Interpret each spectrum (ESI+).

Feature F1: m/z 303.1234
81.0701:0.062 (C6H9+), 93.0703:0.064 (C7H9+), 95.0493:0.073 (C6H7O+), 95.0858:0.078 (C7H11+), 97.0650:0.067 (C6H9O+), 105.0699:0.065 (C8H9+), 107.0856:0.066 (C8H11+), 109.0650:0.070 (C7H9O+), 119.0856:0.065 (C9H11+), 137.0598:1.000 (C8H9O2+), 151.0391:0.105 (C8H7O3+), 151.0754:0.088 (C9H11O2+), 163.1119:0.073 (C11H15O+), 183.0806:0.080 (C13H11O+), 211.0755:0.099 (C14H11O2+), 243.1025:0.066 (C15H15O3+), 271.0970:0.092 (C16H15O4+), 303.1209:0.227 (C17H19O5+ precursor)
Composition C17H19O5+; not identified further. Retention time: 210 s.

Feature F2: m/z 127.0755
81.0702:0.121 (C6H9+), 83.0494:1.000 (C5H7O+), 99.0805:0.040 (C6H11O+), 109.0649:0.059 (C7H9O+), 109.1013:0.070, 127.0755:0.115 (C7H11O2+ precursor)
Composition C7H11O2+; not identified further. Retention time: 210 s.

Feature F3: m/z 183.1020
81.0701:0.228 (C6H9+), 93.0700:0.230 (C7H9+), 95.0492:1.000 (C6H7O+), 95.0856:0.441 (C7H11+), 97.0649:0.273 (C6H9O+), 99.0441:0.438 (C5H7O2+), 109.0649:0.164 (C7H9O+), 109.1013:0.176 (C8H13+), 119.0856:0.276 (C9H11+), 123.0442:0.400 (C7H7O2+), 123.0805:0.852, 125.0598:0.429 (C7H9O2+), 137.0962:0.357 (C9H13O+), 137.1325:0.189, 147.0805:0.380 (C10H11O+), 155.0705:0.148 (C8H11O3+), 165.0912:0.908 (C10H13O2+), 183.1017:0.372 (C10H15O3+ precursor)
Composition C10H15O3+; not identified further. Retention time: 213 s.

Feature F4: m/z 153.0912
79.0545:0.199 (C6H7+), 81.0701:0.245 (C6H9+), 91.0543:0.092 (C7H7+), 93.0700:0.413 (C7H9+), 95.0493:0.527 (C6H7O+), 95.0856:0.083 (C7H11+), 97.0649:0.060 (C6H9O+), 107.0856:0.378 (C8H11+), 109.0650:0.301 (C7H9O+), 109.1014:0.071 (C8H13+), 111.0442:0.136 (C6H7O2+), 111.0806:1.000 (C7H11O+), 117.0698:0.057 (C9H9+), 125.0599:0.118 (C7H9O2+), 125.0963:0.169, 135.0806:0.272, 135.1168:0.131, 153.0912:0.992 (C9H13O2+ precursor)
Composition C9H13O2+; not identified further. Retention time: 212 s.

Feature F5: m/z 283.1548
79.0545:0.138 (C6H7+), 81.0701:0.128 (C6H9+), 93.0700:0.248 (C7H9+), 95.0493:0.079 (C6H7O+), 95.0856:0.308 (C7H11+), 99.0442:0.099 (C5H7O2+), 107.0492:0.099 (C7H7O+), 107.0856:0.260 (C8H11+), 117.0699:0.071 (C9H9+), 119.0857:0.124 (C9H11+), 121.0649:0.067 (C8H9O+), 121.1013:0.179, 135.1169:0.677 (C10H15+), 145.1013:0.379, 163.1119:1.000 (C11H15O+), 181.1224:0.172 (C11H17O2+), 227.1281:0.897 (C12H19O4+), 283.1539:0.293 (C15H23O5+ precursor)
Composition C15H23O5+; not identified further. Retention time: 209 s.

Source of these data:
Instrument: Q Exactive
Study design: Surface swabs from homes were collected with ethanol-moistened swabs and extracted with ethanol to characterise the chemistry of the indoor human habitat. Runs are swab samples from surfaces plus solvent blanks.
Run details: run type: blank
Study: Homechem LCMS data
